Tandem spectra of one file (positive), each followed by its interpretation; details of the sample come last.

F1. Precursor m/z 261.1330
++++ [over 50%] | 123.0805 [C8H11O+ (loss of C4H10O5)]
+++ [15 to 50%] | 95.0855 [C7H11+ (loss of C5H10O6)]; 151.0754 [C9H11O2+ (loss of C3H10O4)]; 243.1226 [C12H19O5+ (loss of H2O)]; 141.0910 [C8H13O2+ (loss of C4H8O4)]; 261.1317 [precursor]; 187.0965 [C9H15O4+ (loss of C3H6O2)]; 81.0700 [C6H9+ (loss of C6H12O6)]; 146.0448; 159.1017 [C8H15O3+ (loss of C4H6O3)]; 169.0860 [C9H13O3+ (loss of C3H8O3)]
++ [4 to 15%] | 105.0699 [C8H9+ (loss of C4H12O6)]; 79.0544 [C6H7+ (loss of C6H14O6)]; 245.1383; 100.0393; 209.1173; 227.1282; 179.1066 [C11H15O2+ (loss of CH6O4)]; 57.0339 [C3H5O+]; 167.1067 [C10H15O2+ (loss of C2H6O4)]
What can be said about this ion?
Likely formula C12H20O6 ([M+H]+, ion C12H21O6+). It comes off at 1.8 min.

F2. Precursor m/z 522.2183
++++ [over 50%] | 127.0391 [C6H7O3+]; 103.0390 [C4H7O3+]; 145.0496 [C6H9O4+]; 85.0285 [C4H5O2+]; 181.0860 [C10H13O3+]
+++ [15 to 50%] | 163.0602 [C6H11O5+]; 199.0965 [C10H15O4+]; 97.0285 [C5H5O2+]
++ [4 to 15%] | 289.1082; 99.0441 [C5H7O2+]; 109.0286 [C6H5O2+]; 209.0809 [C11H13O4+]; 265.1067 [C14H17O5+]; 307.1199; 223.0966 [C12H15O4+]; 187.0602 [C8H11O5+]; 247.0990; 441.2864; 261.1122 [C15H17O4+]; 162.0915 [C10H12NO+]; 233.1648; 81.0337 [C5H5O+]
Best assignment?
Likely formula C22H32O13 ([M+NH4]+, ion C22H36NO13+). It comes off at 1.8 min.

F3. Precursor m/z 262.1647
++++ [over 50%] | 209.1174 [C12H17O3+ (loss of 2 H2O + NH3)]; 245.1384 [C12H21O5+ (loss of NH3)]; 167.1068 [C10H15O2+ (loss of C2H9NO3)]; 81.0701 [C6H9+ (loss of C6H15NO5)]; 123.0805 [C8H11O+ (loss of C4H13NO4)]
+++ [15 to 50%] | 197.1174 [C11H17O3+ (loss of CH7NO2)]; 227.1280 [C12H19O4+ (loss of H2O + NH3)]; 116.0707; 120.0808; 191.1067 [C12H15O2+ (loss of H9NO3)]; 179.1067 [C11H15O2+ (loss of CH9NO3)]; 163.1119 [C11H15O+ (loss of CH9NO4)]; 101.0598 [C5H9O2+ (loss of C7H15NO3)]; 95.0856 [C7H11+ (loss of C5H13NO5)]; 151.0755 [C9H11O2+ (loss of C3H13NO3)]; 129.0546 [C6H9O3+ (loss of C6H15NO2)]; 70.0655; 181.1223 [C11H17O2+ (loss of CH7NO3)]; 243.1228; 139.0755 [C8H11O2+ (loss of C4H13NO3)]
++ [4 to 15%] | 149.0963 [C10H13O+ (loss of C2H11NO4)]; 124.0838
Identity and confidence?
The ion is C12H24NO5+. It comes off at 1.8 min.

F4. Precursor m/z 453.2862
++++ [over 50%] | 162.0915 [C10H12NO+]; 204.1021 [C12H14NO2+]; 233.1650 [C14H21N2O+]; 275.1753 [C16H23N2O2+ (loss of C10H14N2O)]
+++ [15 to 50%] | 453.2869 [precursor]; 147.0441 [C9H7O2+]
++ [4 to 15%] | 105.0335 [C7H5O+]; 129.1387 [C7H17N2+]; 234.1684; 112.1121 [C7H14N+]; 205.1055; 163.0951; 276.1783
What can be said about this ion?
Likely formula C26H36N4O3 ([M+H]+, ion C26H37N4O3+). It comes off at 1.8 min.
Candidates for C26H36N4O3 [M+H]+, with the chance of each: O=C(C=Cc1ccc(O)cc1)NCCCNCCCCNCCCNC(=O)c1ccccc1 (in silico) 16%; something else 84%

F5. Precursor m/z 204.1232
++++ [over 50%] | 60.0448; 123.0805 [C8H11O+ (loss of CH7NO3)]; 151.0755 [C9H11O2+ (loss of 2 H2O + NH3)]; 187.0966 [C9H15O4+ (loss of NH3)]
+++ [15 to 50%] | 169.0861 [C9H13O3+ (loss of H2O + NH3)]; 114.0550; 96.0444; 97.0285 [C5H5O2+ (loss of C4H13NO2)]; 141.0910 [C8H13O2+ (loss of CH5NO2)]
++ [4 to 15%] | 126.0551; 95.0856 [C7H11+ (loss of C2H7NO4)]; 85.0285 [C4H5O2+ (loss of C5H13NO2)]; 81.0701 [C6H9+ (loss of C3H9NO4)]; 138.0550; 168.0656; 105.0699 [C8H9+ (loss of CH9NO4)]; 84.0445; 68.0498; 110.0601; 79.0545 [C6H7+ (loss of C3H11NO4)]; 186.0760
Identity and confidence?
The ion is C9H18NO4+. It comes off at 1.7 min.

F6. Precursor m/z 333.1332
++++ [over 50%] | 167.0704 [C9H11O3+ (loss of C9H10O3)]; 137.0598 [C8H9O2+ (loss of C10H12O4)]; 196.1333
+++ [15 to 50%] | 214.1438
++ [4 to 15%] | 149.0599 [C9H9O2+ (loss of C9H12O4)]; 123.1168 [C9H15+]; 316.1766; 243.1589; 86.0965; 123.0440 [C7H7O2+]; 187.1299; 125.0961 [C8H13O+]; 189.1120; 99.0442 [C5H7O2+]; 81.0701 [C6H9+]; 107.0855 [C8H11+]; 133.1012 [C10H13+]; 74.0238; 163.0392 [C9H7O3+ (loss of C9H14O3)]; 288.0971; 95.0491 [C6H7O+]; 270.1711
Which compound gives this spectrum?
The ion is C18H21O6+. It comes off at 1.7 min.

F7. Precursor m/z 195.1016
++++ [over 50%] | 89.0598
+++ [15 to 50%] | 107.0492 [C7H7O+ (loss of C4H8O2)]; 195.1016 [precursor]; 133.0860; 167.0704 [C9H11O3+ (loss of C2H4)]; 135.0805 [C9H11O+ (loss of C2H4O2)]; 163.0755 [C10H11O2+ (loss of CH4O)]
++ [4 to 15%] | 105.0336 [C7H5O+ (loss of C4H10O2)]; 107.0855 [C8H11+ (loss of C3H4O3)]; 149.0963 [C10H13O+ (loss of CH2O2)]; 135.0442 [C8H7O2+ (loss of C3H8O)]; 107.0703 [C4H11O3+ (loss of C7H4)]; 152.0594; 73.0287 [C3H5O2+ (loss of C8H10O)]; 93.0700 [C7H9+ (loss of C4H6O3)]; 109.0648 [C7H9O+ (loss of C4H6O2)]; 95.0491 [C6H7O+ (loss of C5H8O2)]; 143.0541
Best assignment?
The ion is C11H15O3+. It comes off at 1.8 min.

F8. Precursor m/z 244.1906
++++ [over 50%] | 86.0602 [C4H8NO+ (loss of C9H18O2)]; 244.1907 [precursor]; 143.1067 [C8H15O2+ (loss of C5H11NO)]
+++ [15 to 50%] | 86.0965 [C5H12N+ (loss of C8H14O3)]; 123.0805 [C8H11O+ (loss of C5H15NO2)]; 125.0962 [C8H13O+ (loss of C5H13NO2)]; 95.0492 [C6H7O+ (loss of C7H19NO2)]
++ [4 to 15%] | 81.0701 [C6H9+ (loss of C7H17NO3)]; 167.1068 [C10H15O2+ (loss of C3H11NO)]; 209.1175; 153.0912; 168.1383 [C10H18NO+ (loss of C3H8O2)]; 107.0856 [C8H11+ (loss of C5H15NO3)]; 101.0598 [C5H9O2+ (loss of C8H17NO)]; 149.0961 [C10H13O+ (loss of C3H13NO2)]; 95.0855 [C7H11+ (loss of C6H15NO3)]; 109.0648 [C7H9O+ (loss of C6H17NO2)]; 97.1012 [C7H13+ (loss of C6H13NO3)]; 151.0755; 99.0441 [C5H7O2+ (loss of C8H19NO)]; 124.0838; 71.0494 [C4H7O+ (loss of C9H19NO2)]
Identity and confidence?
Likely formula C13H25NO3 ([M+H]+, ion C13H26NO3+). It comes off at 1.7 min.

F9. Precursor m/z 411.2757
++++ [over 50%] | 162.0915 [C10H12NO+]; 233.1650 [C14H21N2O+ (loss of C10H14N2O)]
+++ [15 to 50%] | 411.2761 [precursor]
++ [4 to 15%] | 105.0335 [C7H5O+]; 234.1682; 163.0950
What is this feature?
Likely formula C24H34N4O2 ([M+H]+, ion C24H35N4O2+). It comes off at 1.8 min.

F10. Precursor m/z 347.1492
++++ [over 50%] | 175.0755 [C11H11O2+ (loss of C8H12O4)]; 167.0705 [C9H11O3+ (loss of C10H12O3)]; 181.0860 [C10H13O3+ (loss of C9H10O3)]
+++ [15 to 50%] | 147.0441 [C9H7O2+]; 149.0599 [C9H9O2+ (loss of C10H14O4)]; 301.1065 [C17H17O5+ (loss of C2H6O)]; 137.0598 [C8H9O2+]; 107.0492 [C7H7O+]; 121.0648 [C8H9O+]; 157.0649 [C11H9O+ (loss of C8H14O5)]
++ [4 to 15%] | 153.0548 [C8H9O3+ (loss of C11H14O3)]; 129.0699 [C10H9+]; 271.0962 [C16H15O4+ (loss of C3H8O2)]; 147.0805 [C10H11O+]; 123.0441 [C7H7O2+]; 193.0859 [C11H13O3+ (loss of C8H10O3)]; 180.0782 [C10H12O3+•]; 163.0755 [C10H11O2+ (loss of C9H12O4)]; 161.0598 [C10H9O2+ (loss of C9H14O4)]; 151.0755 [C9H11O2+ (loss of C10H12O4)]; 211.0755 [C14H11O2+ (loss of C5H12O4)]; 269.0796 [C16H13O4+ (loss of C3H10O2)]
Which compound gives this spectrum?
The ion is C19H23O6+. It comes off at 1.8 min.

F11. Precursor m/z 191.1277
++++ [over 50%] | 141.0910 [C8H13O2+ (loss of CH6O2)]; 97.0648 [C6H9O+ (loss of C3H10O3)]
+++ [15 to 50%] | 123.0804 [C8H11O+ (loss of CH8O3)]; 95.0855 [C7H11+ (loss of C2H8O4)]
++ [4 to 15%] | 81.0700 [C6H9+ (loss of C3H10O4)]
Identity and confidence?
Likely formula C9H18O4 ([M+H]+, ion C9H19O4+). It comes off at 1.7 min.
Candidates for C9H18O4 [M+H]+, with the chance of each: 2-(methoxymethyl)-4,6-dimethyloxane-3,5-diol, COCC1OC(C)C(O)C(C)C1O 4%; methyl (6S)-6,8-dihydroxyoctanoate, COC(=O)CCCCC(O)CCO 4%; 2-(methoxymethyl)-5,6-dimethyloxane-3,4-diol, COCC1OC(C)C(C)C(O)C1O 4%; something else 88%

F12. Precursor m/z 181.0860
++++ [over 50%] | 163.0755 [C10H11O2+ (loss of H2O)]
+++ [15 to 50%] | 135.0804 [C9H11O+ (loss of CH2O2)]; 181.0858 [precursor]; 95.0492 [C6H7O+ (loss of C4H6O2)]
++ [4 to 15%] | 99.0441 [C5H7O2+ (loss of C5H6O)]; 123.0804 [C8H11O+ (loss of C2H2O2)]; 121.1012; 93.0699 [C7H9+ (loss of C3H4O3)]; 107.0855 [C8H11+ (loss of C2H2O3)]; 121.0649 [C8H9O+ (loss of C2H4O2)]; 153.0911 [C9H13O2+ (loss of CO)]; 111.0805 [C7H11O+ (loss of C3H2O2)]; 85.0285 [C4H5O2+ (loss of C6H8O)]; 79.0544 [C6H7+ (loss of C4H6O3)]; 117.0699 [C9H9+ (loss of CH2O2 + H2O)]; 164.0801; 105.0334 [C7H5O+ (loss of C3H8O2)]; 139.0752 [C8H11O2+ (loss of C2H2O)]
What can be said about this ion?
The ion is C10H13O3+. It comes off at 1.7 min.

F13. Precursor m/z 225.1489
++++ [over 50%] | 123.1168 [C9H15+ (loss of C4H6O3)]; 85.0285 [C4H5O2+ (loss of C9H16O)]
+++ [15 to 50%] | 95.0492 [C6H7O+ (loss of C7H14O2)]; 149.0962 [C10H13O+ (loss of C3H8O2)]; 207.1390 [C13H19O2+ (loss of H2O)]; 121.1012 [C9H13+ (loss of C4H8O3)]; 81.0700 [C6H9+ (loss of C7H12O3)]; 109.1012 [C8H13+ (loss of C5H8O3)]; 123.0805 [C8H11O+ (loss of C5H10O2)]
++ [4 to 15%] | 99.0441 [C5H7O2+ (loss of C8H14O)]; 109.0648 [C7H9O+ (loss of C6H12O2)]; 119.0856 [C9H11+ (loss of C4H10O3)]; 161.0962 [C11H13O+ (loss of C2H8O2)]; 189.1274 [C13H17O+ (loss of 2 H2O)]; 147.1168 [C11H15+ (loss of C2H6O3)]; 207.1530; 125.0597 [C7H9O2+ (loss of C6H12O)]; 95.0855 [C7H11+ (loss of C6H10O3)]; 107.0855 [C8H11+ (loss of C5H10O3)]; 153.0910 [C9H13O2+ (loss of C4H8O)]; 147.0805 [C10H11O+ (loss of C3H10O2)]; 85.0648 [C5H9O+ (loss of C8H12O2)]
Annotation?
The ion is C13H21O3+. It comes off at 1.7 min.

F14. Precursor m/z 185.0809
++++ [over 50%] | 153.0548 [C8H9O3+ (loss of CH4O)]; 125.0598 [C7H9O2+ (loss of C2H4O2)]
+++ [15 to 50%] | 185.0810 [precursor]; 154.0627 [C8H10O3+•]; 85.0286 [C4H5O2+ (loss of C5H8O2)]; 84.9598
++ [4 to 15%] | 121.0649 [C8H9O+ (loss of CH2O2 + H2O)]; 114.0551; 93.0700 [C7H9+ (loss of C2H4O4)]; 139.0755 [C8H11O2+ (loss of CH2O2)]; 121.1013; 126.0548; 97.0648 [C6H9O+ (loss of C3H4O3)]; 107.0856 [C8H11+ (loss of CH2O4)]; 81.0701 [C6H9+ (loss of C3H4O4)]; 111.0805 [C7H11O+ (loss of C2H2O3)]; 167.0704 [C9H11O3+ (loss of H2O)]; 170.0578; 95.0856 [C7H11+ (loss of C2H2O4)]; 149.0600 [C9H9O2+ (loss of 2 H2O)]; 149.0963; 109.0649 [C7H9O+ (loss of C2H4O3)]
Identity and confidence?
Likely formula C9H12O4 ([M+H]+, ion C9H13O4+). It comes off at 1.7 min.
Candidates for C9H12O4 [M+H]+, with the chance of each: 3,4,5-Trimethoxyphenol, COc1cc(O)cc(OC)c1OC 46%; 2,4,5-trimethoxyphenol, COc1cc(OC)c(OC)cc1O 11%; something else 43%

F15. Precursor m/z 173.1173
++++ [over 50%] | 97.0648 [C6H9O+ (loss of C3H8O2)]; 141.0910 [C8H13O2+ (loss of CH4O)]
+++ [15 to 50%] | 95.0856 [C7H11+ (loss of C2H6O3)]; 81.0701 [C6H9+ (loss of C3H8O3)]; 123.0804 [C8H11O+ (loss of CH6O2)]
Best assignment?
The ion is C9H17O3+. It comes off at 1.7 min.

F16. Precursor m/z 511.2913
++++ [over 50%] | 129.1387 [C7H17N2+]; 204.1021 [C12H14NO2+]; 275.1752 [C16H23N2O2+]
+++ [15 to 50%] | 349.2603 [C19H33N4O2+ (loss of C9H6O3)]; 112.1121 [C7H14N+]; 291.1699 [C16H23N2O3+]; 147.0441 [C9H7O2+]; 220.0971 [C12H14NO3+]; 511.2921 [precursor]
++ [4 to 15%] | 185.0808 [C9H13O4+]
Best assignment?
Likely formula C28H38N4O5 ([M+H]+, ion C28H39N4O5+). It comes off at 1.7 min.
Candidates for C28H38N4O5 [M+H]+, with the chance of each: NCCCNCCCCNCCCN(C(=O)C=Cc1ccc(O)cc1)C(=O)C=Cc1ccc(O)c(O)c1 27%; O=C(C=Cc1ccc(O)cc1)NCCCNCCCCNCCCNC(=O)C=Cc1ccc(O)c(O)c1 (in silico) 7%; something else 66%

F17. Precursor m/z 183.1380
++++ [over 50%] | 97.0649 [C6H9O+ (loss of C5H10O)]; 99.0805 [C6H11O+ (loss of C5H8O)]; 123.0805 [C8H11O+ (loss of C3H8O)]; 125.0598 [C7H9O2+ (loss of C4H10)]; 113.9638; 99.0441 [C5H7O2+ (loss of C6H12)]; 165.0912
+++ [15 to 50%] | 137.0962 [C9H13O+ (loss of C2H6O)]; 93.0700 [C7H9+ (loss of C4H10O2)]; 71.0494 [C4H7O+ (loss of C7H12O)]; 95.0856 [C7H11+ (loss of C4H8O2)]; 81.0701 [C6H9+ (loss of C5H10O2)]; 119.0856 [C9H11+ (loss of C2H8O2)]; 73.0651 [C4H9O+ (loss of C7H10O)]; 95.0492 [C6H7O+ (loss of C5H12O)]; 123.0442; 183.1381 [precursor]; 147.0805; 131.9743; 109.1012 [C8H13+ (loss of C3H6O2)]; 155.1067 [C9H15O2+ (loss of C2H4)]; 105.0700 [C8H9+ (loss of C3H10O2)]
Which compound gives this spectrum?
The ion is C11H19O2+. It comes off at 1.7 min.

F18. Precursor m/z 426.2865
++++ [over 50%] | 163.0867 [C9H11N2O+]; 176.1071 [C11H14NO+]; 234.1602 [C13H20N3O+ (loss of C11H16N2O)]; 247.1805 [C15H23N2O+ (loss of C9H13N3O)]
+++ [15 to 50%] | 426.2866 [precursor]; 135.0553 [C7H7N2O+]
++ [4 to 15%] | 248.1835; 235.1635; 164.0902; 177.1127
What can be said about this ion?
Likely formula C24H35N5O2 ([M+H]+, ion C24H36N5O2+). It comes off at 1.7 min.
Candidates for C24H35N5O2 [M+H]+, with the chance of each: O=C(Cc1ccccc1)NCCCNCCCCNCCCNC(=O)c1ccccn1 (in silico) 11%; something else 89%

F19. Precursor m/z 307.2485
++++ [over 50%] | 129.1387 [C7H17N2+ (loss of C10H14N2O)]; 162.0915 [C10H12NO+ (loss of C7H19N3)]; 112.1121 [C7H14N+ (loss of C10H17N3O)]; 233.1650 [C14H21N2O+ (loss of C3H10N2)]
+++ [15 to 50%] | 307.2487 [precursor]
++ [4 to 15%] | 105.0335 [C7H5O+]; 84.0809 [C5H10N+]; 207.1382; 234.1686; 58.0656 [C3H8N+]; 72.0811 [C4H10N+]
What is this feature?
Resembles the [M+H-H2O]+ spectrum of FA 8:2;O amide of spermine (m/z 323.2805); the precursor differs by -CH4. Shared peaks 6, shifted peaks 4. Ion formula C17H31N4O+. The formula is firmer than the structure. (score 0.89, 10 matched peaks). It comes off at 1.8 min.

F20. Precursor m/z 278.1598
++++ [over 50%] | 243.1228 [C12H19O5+ (loss of H2O + NH3)]; 123.0805 [C8H11O+ (loss of C4H13NO5)]
+++ [15 to 50%] | 151.0755 [C9H11O2+ (loss of C3H13NO4)]; 187.0966 [C9H15O4+ (loss of C3H9NO2)]; 95.0856 [C7H11+ (loss of C5H13NO6)]; 141.0911 [C8H13O2+ (loss of C4H11NO4)]; 169.0860 [C9H13O3+ (loss of C3H11NO3)]; 175.1231
++ [4 to 15%] | 148.1121; 81.0700 [C6H9+ (loss of C6H15NO6)]; 159.1018 [C8H15O3+ (loss of C4H9NO3)]; 122.0601; 105.0699 [C8H9+ (loss of C4H15NO6)]; 82.0653; 120.0808; 99.0441 [C5H7O2+ (loss of C7H17NO4)]; 146.0964; 79.0544 [C6H7+ (loss of C6H17NO6)]; 244.1263; 134.0964; 243.1577; 207.1382
Annotation?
The ion is C12H24NO6+. It comes off at 1.8 min.

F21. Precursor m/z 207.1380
++++ [over 50%] | 85.0285 [C4H5O2+ (loss of C9H14)]; 123.1168 [C9H15+ (loss of C4H4O2)]; 207.1377 [precursor]
+++ [15 to 50%] | 149.0962 [C10H13O+ (loss of C3H6O)]; 147.1168 [C11H15+ (loss of C2H4O2)]; 119.0856 [C9H11+ (loss of C4H8O2)]; 156.1384; 143.1067 [C8H15O2+ (loss of C5H4)]; 171.1013; 105.0699 [C8H9+ (loss of C5H10O2)]; 189.1271 [C13H17O+ (loss of H2O)]; 145.1012 [C11H13+ (loss of C2H6O2)]; 109.1012 [C8H13+ (loss of C5H6O2)]; 121.1012 [C9H13+ (loss of C4H6O2)]; 107.0855 [C8H11+ (loss of C5H8O2)]
++ [4 to 15%] | 130.1227; 147.0804 [C10H11O+ (loss of C3H8O)]; 81.0700 [C6H9+ (loss of C7H10O2)]; 125.0597 [C7H9O2+ (loss of C6H10)]; 95.0855 [C7H11+ (loss of C6H8O2)]; 112.1121; 161.0962 [C11H13O+ (loss of C2H6O)]
Which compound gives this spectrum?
The ion is C13H19O2+. It comes off at 1.7 min.

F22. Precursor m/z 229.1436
++++ [over 50%] | 99.0441 [C5H7O2+ (loss of C7H14O2)]; 95.0492 [C6H7O+ (loss of C6H14O3)]
+++ [15 to 50%] | 135.0804 [C9H11O+ (loss of C3H10O3)]; 169.1224 [C10H17O2+ (loss of C2H4O2)]; 109.0648 [C7H9O+ (loss of C5H12O3)]; 153.0911 [C9H13O2+ (loss of C3H8O2)]
++ [4 to 15%] | 151.1118 [C10H15O+ (loss of C2H6O3)]; 71.0494 [C4H7O+ (loss of C8H14O3)]; 133.1012 [C10H13+ (loss of C2H8O4)]; 175.1118 [C12H15O+ (loss of 3 H2O)]; 93.0699 [C7H9+ (loss of C5H12O4)]; 193.1224 [C12H17O2+ (loss of 2 H2O)]; 211.1329 [C12H19O3+ (loss of H2O)]; 95.0855 [C7H11+ (loss of C5H10O4)]; 105.0335 [C7H5O+ (loss of C5H16O3)]; 107.0856 [C8H11+ (loss of C4H10O4)]; 109.1011 [C8H13+ (loss of C4H8O4)]; 111.0805 [C7H11O+ (loss of C5H10O3)]; 123.0804 [C8H11O+ (loss of C4H10O3)]
Which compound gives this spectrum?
Likely formula C12H20O4 ([M+H]+, ion C12H21O4+). It comes off at 1.7 min.

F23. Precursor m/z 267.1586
++++ [over 50%] | 209.1173 [C12H17O3+ (loss of C3H6O)]; 267.1575 [precursor]; 249.1489 [C15H21O3+ (loss of H2O)]
+++ [15 to 50%] | 89.0598; 73.0287 [C3H5O2+ (loss of C12H18O2)]; 191.1066 [C12H15O2+ (loss of C3H8O2)]; 178.0626 [C10H10O3+•]; 99.0441 [C5H7O2+ (loss of C10H16O2)]; 167.1068 [C10H15O2+ (loss of C5H8O2)]; 149.0963 [C10H13O+ (loss of C5H10O3)]; 123.0804 [C8H11O+ (loss of C7H12O3)]; 231.1377 [C15H19O2+ (loss of 2 H2O)]; 189.1273 [C13H17O+ (loss of C2H6O3)]; 133.0860; 101.0598 [C5H9O2+ (loss of C10H14O2)]; 109.0649 [C7H9O+ (loss of C8H14O3)]; 121.1012 [C9H13+ (loss of C6H10O4)]; 207.1380 [C13H19O2+ (loss of C2H4O2)]; 111.0805 [C7H11O+ (loss of C8H12O3)]; 173.0961 [C12H13O+ (loss of C3H10O3)]; 125.0598 [C7H9O2+ (loss of C8H14O2)]; 107.0856 [C8H11+ (loss of C7H12O4)]
What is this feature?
The ion is C15H23O4+. It comes off at 1.8 min.

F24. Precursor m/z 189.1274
++++ [over 50%] | 189.1274 [precursor]; 171.1169 [C13H15+ (loss of H2O)]
+++ [15 to 50%] | 156.0935 [C12H12+•]; 145.1012 [C11H13+ (loss of C2H4O)]; 147.1168 [C11H15+ (loss of C2H2O)]
++ [4 to 15%] | 159.1170 [C12H15+ (loss of CH2O)]; 119.0856 [C9H11+ (loss of C4H6O)]; 174.1040; 105.0699 [C8H9+ (loss of C5H8O)]; 147.0804 [C10H11O+ (loss of C3H6)]; 172.1205
+ [up to 4%] | 131.0856 [C10H11+ (loss of C3H6O)]; 143.0855 [C11H11+ (loss of C2H6O)]; 69.0338 [C4H5O+ (loss of C9H12)]; 133.1011 [C10H13+ (loss of C3H4O)]; 107.0855 [C8H11+ (loss of C5H6O)]; 133.0647 [C9H9O+ (loss of C4H8)]
Identity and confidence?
The ion is C13H17O+. It comes off at 1.7 min.

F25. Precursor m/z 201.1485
++++ [over 50%] | 97.0649 [C6H9O+ (loss of C5H12O2)]; 99.0805 [C6H11O+ (loss of C5H10O2)]; 71.0494 [C4H7O+ (loss of C7H14O2)]; 95.0856 [C7H11+ (loss of C4H10O3)]
+++ [15 to 50%] | 183.1380 [C11H19O2+ (loss of H2O)]; 73.0651 [C4H9O+ (loss of C7H12O2)]; 184.1329; 93.0700 [C7H9+ (loss of C4H12O3)]; 81.0701 [C6H9+ (loss of C5H12O3)]; 137.1325 [C10H17+ (loss of CH2O2 + H2O)]; 165.1276 [C11H17O+ (loss of 2 H2O)]
++ [4 to 15%] | 85.0649 [C5H9O+ (loss of C6H12O2)]; 153.1275 [C10H17O+ (loss of CH4O2)]; 147.1169 [C11H15+ (loss of 3 H2O)]; 105.0699 [C8H9+ (loss of C3H12O3)]; 67.0546 [C5H7+ (loss of C6H14O3)]; 111.0805 [C7H11O+ (loss of C4H10O2)]; 107.0856 [C8H11+ (loss of C3H10O3)]; 99.0441 [C5H7O2+ (loss of C6H14O)]; 109.1012 [C8H13+ (loss of C3H8O3)]; 121.1012 [C9H13+ (loss of C2H8O3)]; 137.0962 [C9H13O+ (loss of C2H8O2)]
Best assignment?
Likely formula C11H20O3 ([M+H]+, ion C11H21O3+). It comes off at 1.7 min.

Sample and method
Source given for the study: environmental samples
Mass spectrometer: Q Exactive
Preparation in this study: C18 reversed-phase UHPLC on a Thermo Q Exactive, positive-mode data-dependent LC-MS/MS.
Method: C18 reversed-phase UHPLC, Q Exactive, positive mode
Dataset: EMP 500 Metabolomics
Accession: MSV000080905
